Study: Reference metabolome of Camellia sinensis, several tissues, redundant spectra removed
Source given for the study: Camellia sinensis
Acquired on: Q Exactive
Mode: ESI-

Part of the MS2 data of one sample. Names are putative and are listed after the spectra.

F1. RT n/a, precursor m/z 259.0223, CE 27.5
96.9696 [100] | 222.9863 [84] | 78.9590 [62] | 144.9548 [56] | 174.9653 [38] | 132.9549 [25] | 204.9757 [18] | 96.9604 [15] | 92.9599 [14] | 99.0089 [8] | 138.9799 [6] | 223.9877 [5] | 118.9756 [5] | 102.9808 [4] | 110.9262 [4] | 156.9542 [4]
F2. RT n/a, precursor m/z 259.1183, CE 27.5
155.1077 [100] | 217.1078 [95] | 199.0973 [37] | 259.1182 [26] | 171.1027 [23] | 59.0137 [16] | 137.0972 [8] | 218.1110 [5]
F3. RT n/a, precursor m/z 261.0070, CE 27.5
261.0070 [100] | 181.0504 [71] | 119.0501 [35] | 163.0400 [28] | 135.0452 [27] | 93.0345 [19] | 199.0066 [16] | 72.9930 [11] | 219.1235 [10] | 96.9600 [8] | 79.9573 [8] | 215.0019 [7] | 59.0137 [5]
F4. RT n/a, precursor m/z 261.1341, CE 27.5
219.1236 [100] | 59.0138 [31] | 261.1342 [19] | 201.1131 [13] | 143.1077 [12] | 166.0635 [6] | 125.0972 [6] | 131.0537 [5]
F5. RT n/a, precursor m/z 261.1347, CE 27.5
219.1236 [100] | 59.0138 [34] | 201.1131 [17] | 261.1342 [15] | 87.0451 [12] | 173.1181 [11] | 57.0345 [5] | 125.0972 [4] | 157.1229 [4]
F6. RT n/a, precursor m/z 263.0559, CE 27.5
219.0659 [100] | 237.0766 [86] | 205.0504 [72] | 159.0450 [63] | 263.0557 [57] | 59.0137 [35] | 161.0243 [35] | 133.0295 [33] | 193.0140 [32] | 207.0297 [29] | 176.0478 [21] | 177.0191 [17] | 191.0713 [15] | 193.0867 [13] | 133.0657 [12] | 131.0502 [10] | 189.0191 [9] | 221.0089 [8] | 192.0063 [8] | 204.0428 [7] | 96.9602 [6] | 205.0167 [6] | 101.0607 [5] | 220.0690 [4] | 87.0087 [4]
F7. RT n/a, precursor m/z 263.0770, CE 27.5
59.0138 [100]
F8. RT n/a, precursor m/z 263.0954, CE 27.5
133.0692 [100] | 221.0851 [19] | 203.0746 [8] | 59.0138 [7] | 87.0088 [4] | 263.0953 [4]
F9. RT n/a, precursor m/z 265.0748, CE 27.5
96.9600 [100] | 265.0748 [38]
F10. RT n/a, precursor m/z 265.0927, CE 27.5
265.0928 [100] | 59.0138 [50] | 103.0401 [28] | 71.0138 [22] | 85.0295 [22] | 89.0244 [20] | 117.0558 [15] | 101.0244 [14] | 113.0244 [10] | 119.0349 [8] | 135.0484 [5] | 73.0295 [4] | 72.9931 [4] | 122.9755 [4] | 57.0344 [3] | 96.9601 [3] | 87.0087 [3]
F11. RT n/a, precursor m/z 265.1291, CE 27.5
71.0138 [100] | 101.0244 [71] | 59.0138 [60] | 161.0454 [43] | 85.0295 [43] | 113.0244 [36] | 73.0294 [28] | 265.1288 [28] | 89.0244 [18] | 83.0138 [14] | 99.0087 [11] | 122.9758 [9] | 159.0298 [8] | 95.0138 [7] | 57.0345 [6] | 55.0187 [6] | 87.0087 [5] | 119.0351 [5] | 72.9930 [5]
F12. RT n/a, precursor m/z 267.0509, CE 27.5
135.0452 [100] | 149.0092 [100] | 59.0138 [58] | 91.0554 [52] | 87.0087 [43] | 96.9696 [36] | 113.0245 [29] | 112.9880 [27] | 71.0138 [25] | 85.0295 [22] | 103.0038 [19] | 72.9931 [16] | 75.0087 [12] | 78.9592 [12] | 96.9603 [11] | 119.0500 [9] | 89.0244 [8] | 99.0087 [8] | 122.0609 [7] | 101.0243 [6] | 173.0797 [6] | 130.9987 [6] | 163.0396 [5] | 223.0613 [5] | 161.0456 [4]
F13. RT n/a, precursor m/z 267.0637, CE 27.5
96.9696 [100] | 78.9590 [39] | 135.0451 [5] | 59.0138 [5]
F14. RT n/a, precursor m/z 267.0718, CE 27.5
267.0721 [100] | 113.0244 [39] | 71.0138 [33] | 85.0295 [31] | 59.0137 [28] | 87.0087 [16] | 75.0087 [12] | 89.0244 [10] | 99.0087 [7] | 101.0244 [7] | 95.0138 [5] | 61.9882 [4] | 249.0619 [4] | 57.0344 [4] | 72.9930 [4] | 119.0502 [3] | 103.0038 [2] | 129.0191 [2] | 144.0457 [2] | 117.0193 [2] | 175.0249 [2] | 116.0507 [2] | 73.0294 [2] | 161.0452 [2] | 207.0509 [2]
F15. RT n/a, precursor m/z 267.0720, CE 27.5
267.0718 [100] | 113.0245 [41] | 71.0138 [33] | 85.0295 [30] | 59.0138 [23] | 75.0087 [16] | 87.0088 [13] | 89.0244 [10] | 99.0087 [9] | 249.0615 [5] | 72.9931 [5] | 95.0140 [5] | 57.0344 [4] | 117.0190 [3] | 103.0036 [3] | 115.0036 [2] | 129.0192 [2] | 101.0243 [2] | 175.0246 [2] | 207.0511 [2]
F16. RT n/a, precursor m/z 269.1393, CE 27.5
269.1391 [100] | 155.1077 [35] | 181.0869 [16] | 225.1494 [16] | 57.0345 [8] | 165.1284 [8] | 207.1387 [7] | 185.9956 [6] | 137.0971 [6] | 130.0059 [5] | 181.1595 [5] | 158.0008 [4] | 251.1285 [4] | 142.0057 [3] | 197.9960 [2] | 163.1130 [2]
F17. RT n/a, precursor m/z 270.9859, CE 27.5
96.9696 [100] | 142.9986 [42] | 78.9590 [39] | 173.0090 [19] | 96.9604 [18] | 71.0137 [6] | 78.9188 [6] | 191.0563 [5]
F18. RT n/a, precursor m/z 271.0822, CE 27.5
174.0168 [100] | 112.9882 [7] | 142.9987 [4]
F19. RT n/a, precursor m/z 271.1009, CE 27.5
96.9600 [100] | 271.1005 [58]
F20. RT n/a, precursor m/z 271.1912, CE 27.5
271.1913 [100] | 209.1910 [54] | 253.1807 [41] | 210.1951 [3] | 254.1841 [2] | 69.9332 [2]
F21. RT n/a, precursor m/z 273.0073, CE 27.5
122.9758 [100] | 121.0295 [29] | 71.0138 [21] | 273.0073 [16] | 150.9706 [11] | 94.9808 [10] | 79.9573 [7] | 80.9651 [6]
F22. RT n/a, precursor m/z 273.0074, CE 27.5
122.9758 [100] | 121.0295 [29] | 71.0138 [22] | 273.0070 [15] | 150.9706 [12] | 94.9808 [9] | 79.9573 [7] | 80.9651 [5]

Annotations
F1 (259.0223): C6H12O9P-; most likely C6H13O9P as [M-H]-. No structure assigned. Class: Organooxygen compounds.
Structure candidates for C6H13O9P [M-H]-, most likely first: 18% Glucose 6-phosphate, O=P(O)(O)OCC1OC(O)C(O)C(O)C1O; 82% other
Assigned peaks: 78.9590: O3P-; 96.9696: H2O4P-; 99.0089: C4H3O3-; 138.9799: C2H4O5P-; 144.9548: H2O7P-; 156.9542: CH2O7P-; 174.9653: CH4O8P- loss of C5H8O; 204.9757: C2H6O9P- loss of C4H6
F2 (259.1183): Composition C12H19O6-; not identified further.
Assigned peaks: 59.0137: C2H3O2-; 137.0972: C9H13O-; 155.1077: C9H15O2-; 171.1027: C9H15O3- loss of C3H4O3; 199.0973: C10H15O4- loss of C2H4O2; 217.1078: C10H17O5- loss of C2H2O; 259.1182: C12H19O6- (precursor)
F3 (261.0070): Composition C9H9O7S-; not identified further.
Assigned peaks: 59.0137: C2H3O2-; 72.9930: C2HO3-; 93.0345: C6H5O-; 96.9600: HO4S-; 119.0501: C8H7O-; 135.0452: C8H7O2-; 163.0400: C9H7O3- loss of H2O4S; 181.0504: C9H9O4- loss of SO3; 199.0066: C8H7O4S- loss of CH2O3; 215.0019: C8H7O5S- loss of CH2O2; 261.0070: C9H9O7S- (precursor)
F4 (261.1341): Composition C12H21O6-; not identified further.
Assigned peaks: 59.0138: C2H3O2-; 125.0972: C8H13O-; 143.1077: C8H15O2-; 201.1131: C10H17O4- loss of C2H4O2; 219.1236: C10H19O5- loss of C2H2O; 261.1342: C12H21O6- (precursor)
F5 (261.1347): Composition C12H21O6-; not identified further.
Assigned peaks: 57.0345: C3H5O-; 59.0138: C2H3O2-; 87.0451: C4H7O2-; 125.0972: C8H13O-; 157.1229: C9H17O2-; 173.1181: C9H17O3- loss of C3H4O3; 201.1131: C10H17O4- loss of C2H4O2; 219.1236: C10H19O5- loss of C2H2O; 261.1342: C12H21O6- (precursor)
F6 (263.0559): C13H11O6-; most likely C13H12O6 as [M-H]-. No structure assigned.
Assigned peaks: 59.0137: C2H3O2-; 87.0087: C3H3O3-; 131.0502: C9H7O-; 133.0295: C8H5O2-; 133.0657: C9H9O-; 159.0450: C10H7O2-; 161.0243: C9H5O3-; 176.0478: C10H8O3-•; 177.0191: C9H5O4- loss of C4H6O2; 191.0713: C11H11O3- loss of C2O3; 193.0140: C9H5O5- loss of C4H6O; 205.0504: C11H9O4- loss of C2H2O2; 207.0297: C10H7O5- loss of C3H4O; 219.0659: C12H11O4- loss of CO2; 263.0557: C13H11O6- (precursor)
F7 (263.0770): C10H15O8-; most likely C10H16O8 as [M-H]-. No structure assigned.
Assigned peaks: 59.0138: C2H3O2-
F8 (263.0954): C11H19O5S-; most likely C11H20O5S as [M-H]-. No structure assigned.
Assigned peaks: 59.0138: C2H3O2-; 87.0088: C3H3O3-; 133.0692: C6H13OS-; 203.0746: C9H15O3S- loss of C2H4O2; 221.0851: C9H17O4S- loss of C2H2O; 263.0953: C11H19O5S- (precursor)
F9 (265.0748): C10H17O6S-; most likely C10H18O6S as [M-H]-. No structure assigned.
Assigned peaks: 96.9600: HO4S-; 265.0748: C10H17O6S- (precursor)
F10 (265.0927): C10H17O8-; most likely C10H18O8 as [M-H]-. No structure assigned.
Structure candidates for C10H18O8 [M-H]-, most likely first: 23% CC(C)(OC1OC(CO)C(O)C(O)C1O)C(=O)O; 77% other
Assigned peaks: 57.0344: C3H5O-; 59.0138: C2H3O2-; 71.0138: C3H3O2-; 72.9931: C2HO3-; 73.0295: C3H5O2-; 85.0295: C4H5O2-; 87.0087: C3H3O3-; 89.0244: C3H5O3-; 101.0244: C4H5O3-; 103.0401: C4H7O3-; 113.0244: C5H5O3-; 117.0558: C5H9O3-; 119.0349: C4H7O4-; 265.0928: C10H17O8- (precursor)
F11 (265.1291): C11H21O7-; most likely C11H22O7 as [M-H]-. No structure assigned. Class: Fatty Acyls.
Assigned peaks: 55.0187: C3H3O-; 57.0345: C3H5O-; 59.0138: C2H3O2-; 71.0138: C3H3O2-; 72.9930: C2HO3-; 73.0294: C3H5O2-; 83.0138: C4H3O2-; 85.0295: C4H5O2-; 87.0087: C3H3O3-; 89.0244: C3H5O3-; 95.0138: C5H3O2-; 99.0087: C4H3O3-; 101.0244: C4H5O3-; 113.0244: C5H5O3-; 119.0351: C4H7O4-; 161.0454: C6H9O5-; 265.1288: C11H21O7- (precursor)
F12 (267.0509): C12H11O7-; most likely C12H12O7 as [M-H]-. No structure assigned.
Structure candidates for C12H12O7 [M-H]-, most likely first: 18% 2,3-dihydroxy-4-oxo-4-(2-phenylacetyl)oxybutanoic acid, O=C(Cc1ccccc1)OC(=O)C(O)C(O)C(=O)O; 5% O=C(Cc1ccccc1)OC(C(=O)O)C(O)C(=O)O (in silico); 77% other
Assigned peaks: 59.0138: C2H3O2-; 71.0138: C3H3O2-; 72.9931: C2HO3-; 75.0087: C2H3O3-; 85.0295: C4H5O2-; 87.0087: C3H3O3-; 89.0244: C3H5O3-; 91.0554: C7H7-; 99.0087: C4H3O3-; 101.0243: C4H5O3-; 103.0038: C3H3O4-; 112.9880: C4HO4-; 113.0245: C5H5O3-; 119.0500: C8H7O-; 130.9987: C4H3O5-; 135.0452: C8H7O2-; 149.0092: C4H5O6-; 163.0396: C9H7O3-; 223.0613: C11H11O5- loss of CO2
F13 (267.0637): C9H16O7P-; most likely C9H17O7P as [M-H]-. No structure assigned.
Assigned peaks: 59.0138: C2H3O2-; 78.9590: O3P-; 96.9696: H2O4P-; 135.0451: C8H7O2-
F14 (267.0718): Composition C9H15O9-; not identified further.
Assigned peaks: 57.0344: C3H5O-; 59.0137: C2H3O2-; 71.0138: C3H3O2-; 72.9930: C2HO3-; 73.0294: C3H5O2-; 75.0087: C2H3O3-; 85.0295: C4H5O2-; 87.0087: C3H3O3-; 89.0244: C3H5O3-; 95.0138: C5H3O2-; 99.0087: C4H3O3-; 101.0244: C4H5O3-; 103.0038: C3H3O4-; 113.0244: C5H5O3-; 117.0193: C4H5O4-; 119.0502: C8H7O-; 129.0191: C5H5O4-; 161.0452: C6H9O5-; 175.0249: C6H7O6- loss of C3H8O3; 207.0509: C7H11O7- loss of C2H4O2; 249.0619: C9H13O8- loss of H2O; 267.0721: C9H15O9- (precursor)
F15 (267.0720): C9H15O9-; most likely C9H16O9 as [M-H]-. No structure assigned.
Structure candidates for C9H16O9 [M-H]-, most likely first: 6% O=C(O)C1OC(OCC(O)CO)C(O)C(O)C1O (in silico); 5% O=C(O)C1OC(C(O)C(O)CO)C(O)C(O)C1O; 4% O=C(O)C1OC(OC(CO)CO)C(O)C(O)C1O (in silico); 85% other
Assigned peaks: 57.0344: C3H5O-; 59.0138: C2H3O2-; 71.0138: C3H3O2-; 72.9931: C2HO3-; 75.0087: C2H3O3-; 85.0295: C4H5O2-; 87.0088: C3H3O3-; 89.0244: C3H5O3-; 95.0140: C5H3O2-; 99.0087: C4H3O3-; 101.0243: C4H5O3-; 103.0036: C3H3O4-; 113.0245: C5H5O3-; 115.0036: C4H3O4-; 117.0190: C4H5O4-; 129.0192: C5H5O4-; 175.0246: C6H7O6- loss of C3H8O3; 207.0511: C7H11O7- loss of C2H4O2; 249.0615: C9H13O8- loss of H2O; 267.0718: C9H15O9- (precursor)
F16 (269.1393): C14H21O5-; most likely C14H22O5 as [M-H]-. No structure assigned.
Assigned peaks: 57.0345: C3H5O-; 137.0971: C9H13O-; 155.1077: C9H15O2-; 163.1130: C11H15O-; 165.1284: C11H17O-; 181.0869: C10H13O3- loss of C4H8O2; 181.1595: C12H21O- loss of C2O4; 207.1387: C13H19O2- loss of CH2O3; 225.1494: C13H21O3- loss of CO2; 251.1285: C14H19O4- loss of H2O; 269.1391: C14H21O5- (precursor)
F17 (270.9859): C6H8O10P-; most likely C6H9O10P as [M-H]-. No structure assigned.
Structure candidates for C6H9O10P [M-H]-, most likely first: 10% O=C1OC(C(O)(CO)OP(=O)(O)O)C(O)=C1O; 5% O=C1OC(C(O)CO)C(O)=C1OOP(=O)(O)O; 5% O=C1OC(CO)(C(O)OP(=O)(O)O)C(O)=C1O (in silico); 3% O=C1OC(OP(=O)(O)O)(C(O)CO)C(O)=C1O (in silico); 77% other
Assigned peaks: 71.0137: C3H3O2-; 78.9590: O3P-; 96.9696: H2O4P-; 142.9986: C5H3O5-; 173.0090: C6H5O6- loss of H3PO4
F18 (271.0822): C12H15O7-; most likely C12H16O7 as [M-H]-. No structure assigned.
Assigned peaks: 112.9882: C4HO4-; 142.9987: C5H3O5-; 174.0168: C6H6O6-•
F19 (271.1009): C13H19O4S-; most likely C13H20O4S as [M-H]-. No structure assigned.
Assigned peaks: 96.9600: HO4S-; 271.1005: C13H19O4S- (precursor)
F20 (271.1912): C15H27O4-; most likely C15H28O4 as [M-H]-. No structure assigned.
Structure candidates for C15H28O4 [M-H]-, most likely first: 46% Pentadecanedioic acid, O=C(O)CCCCCCCCCCCCCC(=O)O; 4% 2,6,10-trimethyldodecanedioic acid, CC(CCCC(C)CC(=O)O)CCCC(C)C(=O)O; 50% other
Assigned peaks: 209.1910: C14H25O- loss of CH2O3; 253.1807: C15H25O3- loss of H2O; 271.1913: C15H27O4- (precursor)
F21 (273.0073): C10H9O7S-; most likely C10H10O7S as [M-H]-. No structure assigned. Class: Benzene and substituted derivatives.
Structure candidates for C10H10O7S [M-H]-, most likely first: 11% O=C(OC(=O)C(O)CS(=O)(=O)O)c1ccccc1 (in silico); 4% O=C(OC(CS(=O)(=O)O)C(=O)O)c1ccccc1 (in silico); 85% other
Assigned peaks: 71.0138: C3H3O2-; 80.9651: HO3S-; 94.9808: CH3O3S-; 121.0295: C7H5O2-; 122.9758: C2H3O4S-; 150.9706: C3H3O5S-; 273.0073: C10H9O7S- (precursor)
F22 (273.0074): C10H9O7S-; most likely C10H10O7S as [M-H]-. No structure assigned.
Structure candidates for C10H10O7S [M-H]-, most likely first: 11% O=C(OC(=O)C(O)CS(=O)(=O)O)c1ccccc1 (in silico); 4% O=C(OC(CS(=O)(=O)O)C(=O)O)c1ccccc1 (in silico); 85% other
Assigned peaks: 71.0138: C3H3O2-; 80.9651: HO3S-; 94.9808: CH3O3S-; 121.0295: C7H5O2-; 122.9758: C2H3O4S-; 150.9706: C3H3O5S-; 273.0070: C10H9O7S- (precursor)
